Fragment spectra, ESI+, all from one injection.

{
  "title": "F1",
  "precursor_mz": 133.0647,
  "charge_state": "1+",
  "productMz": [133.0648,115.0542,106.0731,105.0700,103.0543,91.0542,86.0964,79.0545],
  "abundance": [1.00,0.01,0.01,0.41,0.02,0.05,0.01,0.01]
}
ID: Composition C9H9O+; not identified further. tR 3.2 min.
Peaks: 91.0542 C7H7+ (C2H2O lost) | 103.0543 C8H7+ (CH2O lost) | 105.0700 C8H9+ (CO lost) | 133.0648 precursor

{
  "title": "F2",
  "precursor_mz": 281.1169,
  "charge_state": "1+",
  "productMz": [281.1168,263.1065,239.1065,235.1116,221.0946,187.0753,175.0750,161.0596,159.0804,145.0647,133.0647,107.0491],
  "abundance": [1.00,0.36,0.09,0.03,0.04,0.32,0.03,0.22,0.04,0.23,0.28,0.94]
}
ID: Composition C18H17O3+; not identified further. tR 3.3 min.
Peaks: 107.0491 C7H7O+ | 133.0647 C9H9O+ | 145.0647 C10H9O+ | 159.0804 C11H11O+ | 161.0596 C10H9O2+ | 187.0753 C12H11O2+ (C6H6O lost) | 239.1065 C16H15O2+ (C2H2O lost) | 263.1065 C18H15O2+ (H2O lost) | 281.1168 precursor

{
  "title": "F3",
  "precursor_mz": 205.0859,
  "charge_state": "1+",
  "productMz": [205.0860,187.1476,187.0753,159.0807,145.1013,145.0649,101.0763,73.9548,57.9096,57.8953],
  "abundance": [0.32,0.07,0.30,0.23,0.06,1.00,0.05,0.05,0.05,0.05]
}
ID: Composition C12H13O3+; not identified further. tR 3.3 min.
Peaks: 145.0649 C10H9O+ (C2H4O2 lost) | 159.0807 C11H11O+ (CH2O2 lost) | 187.0753 C12H11O2+ (H2O lost) | 205.0860 precursor

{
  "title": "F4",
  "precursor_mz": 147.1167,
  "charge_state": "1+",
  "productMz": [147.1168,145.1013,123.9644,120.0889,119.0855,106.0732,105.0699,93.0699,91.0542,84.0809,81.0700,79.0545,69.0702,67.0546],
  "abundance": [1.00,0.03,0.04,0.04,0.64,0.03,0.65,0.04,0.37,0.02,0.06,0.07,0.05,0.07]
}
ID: Composition C11H15+; not identified further. tR 3.4 min.
Peaks: 67.0546 C5H7+ (C6H8 lost) | 69.0702 C5H9+ (C6H6 lost) | 79.0545 C6H7+ (C5H8 lost) | 81.0700 C6H9+ (C5H6 lost) | 91.0542 C7H7+ (C4H8 lost) | 93.0699 C7H9+ (C4H6 lost) | 105.0699 C8H9+ (C3H6 lost) | 119.0855 C9H11+ (C2H4 lost) | 147.1168 precursor

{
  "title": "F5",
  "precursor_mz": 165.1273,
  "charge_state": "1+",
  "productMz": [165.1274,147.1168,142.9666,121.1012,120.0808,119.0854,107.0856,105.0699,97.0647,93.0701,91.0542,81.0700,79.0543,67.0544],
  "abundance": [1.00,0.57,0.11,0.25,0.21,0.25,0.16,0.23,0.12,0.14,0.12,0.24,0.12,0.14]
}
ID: Formula only (level 4): ion C11H17O+; adduct uncertain. tR 3.4 min.
Peaks: 67.0544 C5H7+ (C6H10O lost) | 79.0543 C6H7+ (C5H10O lost) | 81.0700 C6H9+ (C5H8O lost) | 91.0542 C7H7+ (C4H10O lost) | 93.0701 C7H9+ (C4H8O lost) | 97.0647 C6H9O+ (C5H8 lost) | 105.0699 C8H9+ (C3H8O lost) | 107.0856 C8H11+ (C3H6O lost) | 119.0854 C9H11+ (C2H6O lost) | 121.1012 C9H13+ (C2H4O lost) | 147.1168 C11H15+ (H2O lost) | 165.1274 precursor

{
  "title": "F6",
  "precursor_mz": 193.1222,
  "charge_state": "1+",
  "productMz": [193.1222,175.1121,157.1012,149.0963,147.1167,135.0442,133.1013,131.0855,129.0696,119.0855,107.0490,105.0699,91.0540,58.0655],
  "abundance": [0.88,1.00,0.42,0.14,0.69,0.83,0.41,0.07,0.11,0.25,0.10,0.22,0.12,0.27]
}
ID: Composition C12H17O2+; not identified further. tR 3.4 min.
Peaks: 91.0540 C7H7+ | 105.0699 C8H9+ (C4H8O2 lost) | 107.0490 C7H7O+ (C5H10O lost) | 119.0855 C9H11+ (C3H6O2 lost) | 129.0696 C10H9+ (C2H8O2 lost) | 131.0855 C10H11+ (C2H6O2 lost) | 133.1013 C10H13+ (C2H4O2 lost) | 135.0442 C8H7O2+ (C4H10 lost) | 147.1167 C11H15+ (CH2O2 lost) | 149.0963 C10H13O+ (C2H4O lost) | 157.1012 C12H13+ (2 H2O lost) | 175.1121 C12H15O+ (H2O lost) | 193.1222 precursor

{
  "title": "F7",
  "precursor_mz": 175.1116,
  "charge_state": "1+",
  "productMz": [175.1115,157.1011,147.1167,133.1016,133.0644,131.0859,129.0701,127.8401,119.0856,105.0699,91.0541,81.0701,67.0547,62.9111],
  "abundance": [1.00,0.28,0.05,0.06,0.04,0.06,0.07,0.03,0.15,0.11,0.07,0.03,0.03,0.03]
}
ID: Composition C12H15O+; not identified further. tR 3.4 min.
Peaks: 67.0547 C5H7+ | 81.0701 C6H9+ (C6H6O lost) | 91.0541 C7H7+ (C5H8O lost) | 105.0699 C8H9+ (C4H6O lost) | 119.0856 C9H11+ (C3H4O lost) | 129.0701 C10H9+ (C2H6O lost) | 131.0859 C10H11+ (C2H4O lost) | 133.0644 C9H9O+ (C3H6 lost) | 133.1016 C10H13+ (C2H2O lost) | 147.1167 C11H15+ (CO lost) | 157.1011 C12H13+ (H2O lost) | 175.1115 precursor

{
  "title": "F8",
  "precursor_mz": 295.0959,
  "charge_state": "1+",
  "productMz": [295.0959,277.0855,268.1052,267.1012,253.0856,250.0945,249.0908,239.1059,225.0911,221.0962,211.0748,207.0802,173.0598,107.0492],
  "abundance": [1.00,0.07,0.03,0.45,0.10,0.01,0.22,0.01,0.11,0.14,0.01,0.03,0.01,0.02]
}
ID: Composition C18H15O4+; not identified further. tR 3.4 min.
Peaks: 107.0492 C7H7O+ | 207.0802 C15H11O+ (C3H4O3 lost) | 221.0962 C16H13O+ (C2H2O3 lost) | 225.0911 C15H13O2+ (C3H2O2 lost) | 249.0908 C17H13O2+ (CH2O2 lost) | 253.0856 C16H13O3+ (C2H2O lost) | 267.1012 C17H15O3+ (CO lost) | 277.0855 C18H13O3+ (H2O lost) | 295.0959 precursor

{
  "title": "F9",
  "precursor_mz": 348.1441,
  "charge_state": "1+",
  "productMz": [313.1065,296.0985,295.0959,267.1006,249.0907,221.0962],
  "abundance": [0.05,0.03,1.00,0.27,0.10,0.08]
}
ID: Composition C18H22NO6+; not identified further. tR 3.4 min.
Peaks: 221.0962 C16H13O+ | 249.0907 C17H13O2+ (CH9NO4 lost) | 267.1006 C17H15O3+ (CH7NO3 lost) | 295.0959 C18H15O4+ (2 H2O + NH3 lost) | 313.1065 C18H17O5+ (H2O + NH3 lost)

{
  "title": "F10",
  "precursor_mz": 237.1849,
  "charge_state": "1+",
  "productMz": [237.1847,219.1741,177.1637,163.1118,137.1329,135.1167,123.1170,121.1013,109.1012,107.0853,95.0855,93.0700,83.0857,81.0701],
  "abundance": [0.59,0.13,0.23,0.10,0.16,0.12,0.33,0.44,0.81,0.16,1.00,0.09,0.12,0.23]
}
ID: Composition C15H25O2+; not identified further. tR 3.5 min.
Peaks: 81.0701 C6H9+ | 83.0857 C6H11+ | 93.0700 C7H9+ | 95.0855 C7H11+ | 107.0853 C8H11+ | 109.1012 C8H13+ | 121.1013 C9H13+ | 123.1170 C9H15+ | 135.1167 C10H15+ | 137.1329 C10H17+ | 163.1118 C11H15O+ (C4H10O lost) | 177.1637 C13H21+ (C2H4O2 lost) | 219.1741 C15H23O+ (H2O lost) | 237.1847 precursor

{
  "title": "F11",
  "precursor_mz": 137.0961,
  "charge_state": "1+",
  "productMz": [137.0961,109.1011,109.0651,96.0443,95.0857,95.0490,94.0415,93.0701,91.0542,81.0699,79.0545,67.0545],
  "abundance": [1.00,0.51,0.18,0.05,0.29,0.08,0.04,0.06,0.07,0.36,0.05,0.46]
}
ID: Composition C9H13O+; not identified further. tR 3.5 min.
Peaks: 67.0545 C5H7+ (C4H6O lost) | 79.0545 C6H7+ (C3H6O lost) | 81.0699 C6H9+ (C3H4O lost) | 91.0542 C7H7+ (C2H6O lost) | 93.0701 C7H9+ (C2H4O lost) | 95.0490 C6H7O+ (C3H6 lost) | 95.0857 C7H11+ (C2H2O lost) | 109.0651 C7H9O+ (C2H4 lost) | 109.1011 C8H13+ (CO lost) | 137.0961 precursor

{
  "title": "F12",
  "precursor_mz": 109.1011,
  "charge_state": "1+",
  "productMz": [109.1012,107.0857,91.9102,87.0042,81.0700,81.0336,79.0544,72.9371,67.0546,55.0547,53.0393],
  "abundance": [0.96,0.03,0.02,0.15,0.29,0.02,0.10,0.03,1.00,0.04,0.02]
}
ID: Composition C8H13+; not identified further. tR 3.5 min.
Peaks: 55.0547 C4H7+ (C4H6 lost) | 67.0546 C5H7+ (C3H6 lost) | 79.0544 C6H7+ (C2H6 lost) | 81.0700 C6H9+ (C2H4 lost) | 109.1012 precursor

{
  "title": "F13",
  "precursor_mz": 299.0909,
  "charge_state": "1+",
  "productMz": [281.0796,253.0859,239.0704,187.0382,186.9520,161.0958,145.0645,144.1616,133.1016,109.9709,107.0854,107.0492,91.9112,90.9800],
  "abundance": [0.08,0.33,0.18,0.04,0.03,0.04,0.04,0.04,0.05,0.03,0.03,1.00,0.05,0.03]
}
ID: Composition C17H15O5+; not identified further. tR 3.5 min.
Peaks: 107.0492 C7H7O+ | 239.0704 C15H11O3+ (C2H4O2 lost) | 253.0859 C16H13O3+ (CH2O2 lost) | 281.0796 C17H13O4+ (H2O lost)

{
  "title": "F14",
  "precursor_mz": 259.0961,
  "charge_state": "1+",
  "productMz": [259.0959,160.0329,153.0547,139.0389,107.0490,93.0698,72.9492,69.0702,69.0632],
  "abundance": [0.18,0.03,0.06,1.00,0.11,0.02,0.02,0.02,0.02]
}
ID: Composition C15H15O4+; not identified further. tR 3.5 min.
Peaks: 107.0490 C7H7O+ | 139.0389 C7H7O3+ | 153.0547 C8H9O3+ | 259.0959 precursor

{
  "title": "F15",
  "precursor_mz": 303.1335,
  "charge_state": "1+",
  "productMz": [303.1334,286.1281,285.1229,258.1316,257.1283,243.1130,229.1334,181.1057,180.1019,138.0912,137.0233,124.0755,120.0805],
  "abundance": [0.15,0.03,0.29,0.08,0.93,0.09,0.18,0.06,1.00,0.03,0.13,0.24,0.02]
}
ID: Ion C16H19N2O4+, likely [M+H]+ of C16H18N2O4; structure open. tR 3.6 min.
Structure candidates for C16H18N2O4 [M+H]+, most likely first: C=CC1=C(C)C(=CC2=C(C)C(CCC(=O)O)C(=O)N2)NC1=O: 0.17 | none of these: 0.83
Peaks: 124.0755 C7H10NO+ | 137.0233 C7H5O3+ | 180.1019 C10H14NO2+ | 229.1334 C14H17N2O+ (C2H2O3 lost) | 243.1130 C14H15N2O2+ (C2H4O2 lost) | 257.1283 C15H17N2O2+ (CH2O2 lost) | 285.1229 C16H17N2O3+ (H2O lost) | 303.1334 precursor

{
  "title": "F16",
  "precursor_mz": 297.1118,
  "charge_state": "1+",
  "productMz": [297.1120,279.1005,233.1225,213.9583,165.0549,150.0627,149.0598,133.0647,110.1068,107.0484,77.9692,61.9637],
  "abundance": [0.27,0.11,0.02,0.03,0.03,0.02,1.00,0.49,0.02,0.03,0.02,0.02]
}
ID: Composition C18H17O4+; not identified further. tR 3.6 min.
Peaks: 133.0647 C9H9O+ | 149.0598 C9H9O2+ | 279.1005 C18H15O3+ (H2O lost) | 297.1120 precursor

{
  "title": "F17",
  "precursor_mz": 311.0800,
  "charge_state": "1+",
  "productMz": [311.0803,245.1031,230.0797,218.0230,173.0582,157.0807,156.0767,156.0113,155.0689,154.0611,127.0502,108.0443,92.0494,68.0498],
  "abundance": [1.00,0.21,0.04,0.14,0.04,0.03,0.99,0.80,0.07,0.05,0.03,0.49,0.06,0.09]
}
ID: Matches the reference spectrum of Sulfadimethoxine. Formula C12H14N4O4S, ion [M+H]+, structure COc1cc(NS(=O)(=O)c2ccc(N)cc2)nc(OC)n1. Ambiguous: Sulfadoxine (COc1ncnc(NS(=O)(=O)c2ccc(N)cc2)c1OC) fits too. tR 3.6 min.
Peaks: 92.0494 C6H6N+ | 108.0443 C6H6NO+ | 127.0502 C5H7N2O2+ | 154.0611 C6H8N3O2+ | 156.0113 C6H6NO2S+ | 156.0767 C6H10N3O2+ | 218.0230 C6H8N3O4S+ (C6H7N lost) | 245.1031 C12H13N4O2+ (H2O2S lost) | 311.0803 precursor

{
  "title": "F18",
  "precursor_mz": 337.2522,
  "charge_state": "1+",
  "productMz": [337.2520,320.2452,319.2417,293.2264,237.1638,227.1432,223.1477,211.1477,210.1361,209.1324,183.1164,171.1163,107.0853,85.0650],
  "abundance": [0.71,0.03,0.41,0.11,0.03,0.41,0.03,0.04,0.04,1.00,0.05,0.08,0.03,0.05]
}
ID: Ion formula probably C24H33O+. tR 3.6 min.
Peaks: 85.0650 C5H9O+ | 171.1163 C13H15+ | 183.1164 C14H15+ | 209.1324 C16H17+ | 227.1432 C16H19O+ | 293.2264 C22H29+ (C2H4O lost) | 319.2417 C24H31+ (H2O lost) | 337.2520 precursor

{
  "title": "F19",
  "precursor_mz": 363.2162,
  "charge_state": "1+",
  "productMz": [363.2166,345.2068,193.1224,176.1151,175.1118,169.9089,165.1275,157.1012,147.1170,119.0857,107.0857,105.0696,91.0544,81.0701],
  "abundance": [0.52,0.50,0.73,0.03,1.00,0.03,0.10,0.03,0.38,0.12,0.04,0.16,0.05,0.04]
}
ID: Composition C21H31O5+; not identified further. tR 3.6 min.
Structure candidates for C21H30O5 [M+H]+, most likely first: Poststerone, CC(=O)C1CCC2(O)C3=CC(=O)C4CC(O)C(O)CC4(C)C3CCC12C: 0.12 | Chaetopenoid D, CCC(C=CC=CC(=O)OC1C=CC2=CC(O)C(O)CC2(C)C1C)CO: 0.11 | none of these: 0.77
Peaks: 81.0701 C6H9+ | 91.0544 C7H7+ | 105.0696 C8H9+ | 119.0857 C9H11+ | 147.1170 C11H15+ | 165.1275 C11H17O+ | 175.1118 C12H15O+ | 193.1224 C12H17O2+ | 345.2068 C21H29O4+ (H2O lost) | 363.2166 precursor

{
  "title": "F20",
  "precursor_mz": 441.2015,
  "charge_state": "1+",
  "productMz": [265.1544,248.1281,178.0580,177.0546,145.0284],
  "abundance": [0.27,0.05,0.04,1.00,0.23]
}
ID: C24H28N2O6, seen as [M+H]+. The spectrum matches Diferuloyl putrescine, COc1cc(C=CC(=O)NCCCCNC(=O)C=Cc2ccc(O)c(OC)c2)ccc1O (MSI level 2). tR 3.7 min.
Peaks: 145.0284 C9H5O2+ | 177.0546 C10H9O3+ feruloyl acylium | 248.1281 C14H18NO3+ (*CCCCNC(=O)C=Cc1ccc(O)c(OC)c1) | 265.1544 C14H21N2O3+ (*NCCCCNC(=O)C=Cc1ccc(O)c(OC)c1)

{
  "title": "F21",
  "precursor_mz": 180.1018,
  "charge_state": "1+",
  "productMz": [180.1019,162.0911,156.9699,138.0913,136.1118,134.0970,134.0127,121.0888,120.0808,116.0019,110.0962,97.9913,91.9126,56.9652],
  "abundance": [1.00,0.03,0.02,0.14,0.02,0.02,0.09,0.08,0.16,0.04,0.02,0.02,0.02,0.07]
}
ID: Composition C10H14NO2+; not identified further. tR 3.7 min.
Peaks: 110.0962 C7H12N+ (C3H2O2 lost) | 120.0808 C8H10N+ (C2H4O2 lost) | 121.0888 C8H11N+• | 134.0970 C9H12N+ (CH2O2 lost) | 136.1118 C9H14N+ (CO2 lost) | 138.0913 C8H12NO+ (C2H2O lost) | 162.0911 C10H12NO+ (H2O lost) | 180.1019 precursor

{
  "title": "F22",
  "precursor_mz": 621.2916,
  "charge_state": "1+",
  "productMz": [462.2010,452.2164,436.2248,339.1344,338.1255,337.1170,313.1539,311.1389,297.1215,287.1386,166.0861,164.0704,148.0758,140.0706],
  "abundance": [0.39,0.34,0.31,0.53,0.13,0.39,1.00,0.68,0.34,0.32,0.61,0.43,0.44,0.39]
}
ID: Ion C33H41N4O8+, likely [M+H]+ of C33H40N4O8; structure open. Likely class: Tetrapyrroles and derivatives. tR 3.7 min.
Peaks: 140.0706 C7H10NO2+ | 148.0758 C9H10NO+ | 164.0704 C9H10NO2+ | 166.0861 C9H12NO2+ | 287.1386 C16H19N2O3+ | 297.1215 C14H19NO6+• | 311.1389 C18H19N2O3+ | 313.1539 C18H21N2O3+ | 337.1170 C19H17N2O4+ | 338.1255 C19H18N2O4+• | 339.1344 C19H19N2O4+ | 452.2164 C25H30N3O5+ | 462.2010 C26H28N3O5+

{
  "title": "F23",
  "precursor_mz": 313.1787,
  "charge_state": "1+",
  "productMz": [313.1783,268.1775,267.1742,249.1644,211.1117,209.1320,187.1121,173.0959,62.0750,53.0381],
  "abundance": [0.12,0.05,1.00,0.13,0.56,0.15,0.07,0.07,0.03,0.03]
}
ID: Composition C20H25O3+; not identified further. tR 3.8 min.
Peaks: 173.0959 C12H13O+ | 187.1121 C13H15O+ | 209.1320 C16H17+ | 211.1117 C15H15O+ | 249.1644 C19H21+ (CH2O2 + H2O lost) | 267.1742 C19H23O+ (CH2O2 lost) | 313.1783 precursor

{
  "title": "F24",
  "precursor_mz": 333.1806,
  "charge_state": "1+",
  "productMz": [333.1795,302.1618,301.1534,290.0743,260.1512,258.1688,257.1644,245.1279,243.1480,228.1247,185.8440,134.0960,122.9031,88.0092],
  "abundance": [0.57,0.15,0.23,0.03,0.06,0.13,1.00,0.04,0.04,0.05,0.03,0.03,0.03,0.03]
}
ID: Ion C18H25N2O4+, likely [M+H]+ of C18H24N2O4; structure open. tR 3.9 min.
Peaks: 245.1279 C14H17N2O2+ (C4H8O2 lost) | 257.1644 C16H21N2O+ (C2H4O3 lost) | 301.1534 C17H21N2O3+ (CH4O lost) | 302.1618 C17H22N2O3+• | 333.1795 precursor

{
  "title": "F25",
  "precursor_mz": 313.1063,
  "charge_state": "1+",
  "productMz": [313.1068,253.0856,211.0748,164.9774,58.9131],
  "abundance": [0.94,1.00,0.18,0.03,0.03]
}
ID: Composition C18H17O5+; not identified further. tR 3.9 min.
Peaks: 211.0748 C14H11O2+ | 253.0856 C16H13O3+ (C2H4O2 lost) | 313.1068 precursor

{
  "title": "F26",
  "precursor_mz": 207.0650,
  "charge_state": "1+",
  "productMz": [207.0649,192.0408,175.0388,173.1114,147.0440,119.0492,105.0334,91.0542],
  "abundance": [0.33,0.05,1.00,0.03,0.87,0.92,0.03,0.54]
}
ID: C11H12O5, seen as [M+H-H2O]+. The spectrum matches Sinapic acid, COc1cc(C=CC(=O)O)cc(OC)c1O (MSI level 2). tR 3.9 min.
Peaks: 91.0542 C7H7+ benzyl/tropylium | 105.0334 C7H5O+ | 119.0492 C8H7O+ (C3H4O3 lost) | 147.0440 C9H7O2+ coumaroyl acylium | 175.0388 C10H7O3+ (CH4O lost) | 207.0649 precursor

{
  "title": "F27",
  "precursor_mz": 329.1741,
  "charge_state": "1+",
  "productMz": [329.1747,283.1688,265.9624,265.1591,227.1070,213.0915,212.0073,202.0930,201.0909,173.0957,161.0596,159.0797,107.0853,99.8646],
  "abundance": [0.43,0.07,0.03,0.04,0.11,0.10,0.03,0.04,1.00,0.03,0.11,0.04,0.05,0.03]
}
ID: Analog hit: 1,4a-dimethyl-9-oxo-7-propan-2-yl-3,4,10,10a-tetrahydro-2H-phenanthrene-1-carboxylic acid | CC(C)c1ccc2c(c1)C(=O)CC1C(C)(C(=O)O)CCCC21C | [M+H]+ | delta +13.9793 | +O -H2. 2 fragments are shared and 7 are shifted. So [M+H]+ of C20H24O4. Most simply CH2 oxidized to a carbonyl, position undetermined. The formula is firmer than the structure. tR 4.0 min.
Peaks: 107.0853 C8H11+ | 161.0596 C10H9O2+ | 173.0957 C12H13O+ | 201.0909 C13H13O2+ | 213.0915 C14H13O2+ | 227.1070 C15H15O2+ | 265.1591 C19H21O+ (CH2O2 + H2O lost) | 283.1688 C19H23O2+ (CH2O2 lost) | 329.1747 precursor

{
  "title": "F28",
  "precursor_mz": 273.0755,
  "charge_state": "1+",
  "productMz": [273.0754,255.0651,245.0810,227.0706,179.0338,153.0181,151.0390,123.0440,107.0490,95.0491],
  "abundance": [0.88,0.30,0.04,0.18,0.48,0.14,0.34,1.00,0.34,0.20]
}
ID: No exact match. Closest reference: Dihydrodaidzein, O=C1c2ccc(O)cc2OCC1c1ccc(O)cc1 ([M+H]+ 257.0808), shifted by +15.9949 (+O). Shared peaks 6, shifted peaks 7. Likely C15H12O5, observed as [M+H]+. Most simply an extra oxygen (hydroxylated or oxidized form), position undetermined. The link is tentative. tR 4.0 min.
Peaks: 95.0491 C6H7O+ | 107.0490 C7H7O+ | 123.0440 C7H7O2+ | 151.0390 C8H7O3+ | 153.0181 C7H5O4+ | 179.0338 C9H7O4+ (C6H6O lost) | 227.0706 C14H11O3+ (CH2O2 lost) | 245.0810 C14H13O4+ (CO lost) | 255.0651 C15H11O4+ (H2O lost) | 273.0754 precursor

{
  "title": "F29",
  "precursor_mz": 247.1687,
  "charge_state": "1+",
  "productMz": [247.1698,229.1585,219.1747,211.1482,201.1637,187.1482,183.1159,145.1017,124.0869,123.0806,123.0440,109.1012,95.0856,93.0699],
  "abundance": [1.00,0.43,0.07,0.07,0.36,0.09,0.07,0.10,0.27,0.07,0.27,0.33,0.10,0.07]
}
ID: Composition C16H23O2+; not identified further. tR 4.0 min.
Peaks: 93.0699 C7H9+ | 95.0856 C7H11+ | 109.1012 C8H13+ | 123.0440 C7H7O2+ | 123.0806 C8H11O+ | 145.1017 C11H13+ | 183.1159 C14H15+ (C2H8O2 lost) | 187.1482 C14H19+ (C2H4O2 lost) | 201.1637 C15H21+ (CH2O2 lost) | 211.1482 C16H19+ (2 H2O lost) | 219.1747 C15H23O+ (CO lost) | 229.1585 C16H21O+ (H2O lost) | 247.1698 precursor

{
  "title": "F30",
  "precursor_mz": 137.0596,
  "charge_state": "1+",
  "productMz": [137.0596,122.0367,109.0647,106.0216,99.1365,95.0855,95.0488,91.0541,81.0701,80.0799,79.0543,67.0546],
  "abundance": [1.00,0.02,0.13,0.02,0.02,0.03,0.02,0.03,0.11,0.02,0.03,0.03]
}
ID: Composition C8H9O2+; not identified further. tR 4.1 min.
Peaks: 67.0546 C5H7+ (C3H2O2 lost) | 79.0543 C6H7+ (C2H2O2 lost) | 81.0701 C6H9+ (C2O2 lost) | 91.0541 C7H7+ (CH2O2 lost) | 95.0488 C6H7O+ (C2H2O lost) | 109.0647 C7H9O+ (CO lost) | 122.0367 C7H6O2+• | 137.0596 precursor

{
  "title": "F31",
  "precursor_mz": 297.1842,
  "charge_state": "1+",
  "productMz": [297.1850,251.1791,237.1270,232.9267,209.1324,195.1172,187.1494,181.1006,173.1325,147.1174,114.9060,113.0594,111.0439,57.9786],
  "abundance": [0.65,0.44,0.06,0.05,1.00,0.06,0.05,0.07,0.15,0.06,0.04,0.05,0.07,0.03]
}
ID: Composition C20H25O2+; not identified further. tR 4.1 min.
Peaks: 111.0439 C6H7O2+ | 113.0594 C6H9O2+ | 147.1174 C11H15+ | 173.1325 C13H17+ | 181.1006 C14H13+ | 195.1172 C15H15+ | 209.1324 C16H17+ (C4H8O2 lost) | 237.1270 C17H17O+ (C3H8O lost) | 251.1791 C19H23+ (CH2O2 lost) | 297.1850 precursor

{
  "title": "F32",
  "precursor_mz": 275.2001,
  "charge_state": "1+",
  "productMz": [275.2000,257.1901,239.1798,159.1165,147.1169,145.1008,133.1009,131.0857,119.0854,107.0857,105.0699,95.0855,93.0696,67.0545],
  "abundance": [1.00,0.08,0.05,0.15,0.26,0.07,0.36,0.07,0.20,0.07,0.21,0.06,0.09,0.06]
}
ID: Composition C18H27O2+; not identified further. Likely class: Fatty Acyls. tR 4.2 min.
Peaks: 67.0545 C5H7+ | 93.0696 C7H9+ | 95.0855 C7H11+ | 105.0699 C8H9+ | 107.0857 C8H11+ | 119.0854 C9H11+ | 131.0857 C10H11+ | 133.1009 C10H13+ | 145.1008 C11H13+ | 147.1169 C11H15+ | 159.1165 C12H15+ | 239.1798 C18H23+ (2 H2O lost) | 257.1901 C18H25O+ (H2O lost) | 275.2000 precursor

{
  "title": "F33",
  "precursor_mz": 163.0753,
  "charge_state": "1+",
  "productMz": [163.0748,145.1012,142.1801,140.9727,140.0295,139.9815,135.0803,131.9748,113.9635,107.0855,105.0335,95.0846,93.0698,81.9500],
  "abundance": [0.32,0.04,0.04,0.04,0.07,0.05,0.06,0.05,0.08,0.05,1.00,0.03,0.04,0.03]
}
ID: Composition C10H11O2+; not identified further. tR 4.3 min.
Structure candidates, most likely first: 3-hydroxypropyl benzoate, O=C(OCCCO)c1ccccc1 as [M+H-H2O]+: 0.05 | Benzoylacetone, CC(=O)CC(=O)c1ccccc1 as [M+H]+: 0.05 | Allyl benzoate, C=CCOC(=O)c1ccccc1 as [M+H]+: 0.04 | none of these: 0.86
Peaks: 105.0335 C7H5O+ (C3H6O lost) | 107.0855 C8H11+ (C2O2 lost) | 135.0803 C9H11O+ (CO lost) | 163.0748 precursor

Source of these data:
Species: Mus musculus
Acquired on: Q Exactive
Study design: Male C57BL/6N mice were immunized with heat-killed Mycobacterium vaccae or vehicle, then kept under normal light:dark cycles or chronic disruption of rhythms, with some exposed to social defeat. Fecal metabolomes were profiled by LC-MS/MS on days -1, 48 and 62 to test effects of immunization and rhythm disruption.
Strain: C57BL/6N
Setting: chronic disruption of rhythms
Material: feces
Treatment: vehicle (borate-buffered saline)
Time: day 48
Latitude and longitude as deposited: 40.10 N, 107.25 W
Social defeat: SD
Method: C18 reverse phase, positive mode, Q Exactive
Project: ONR Primary - Stool
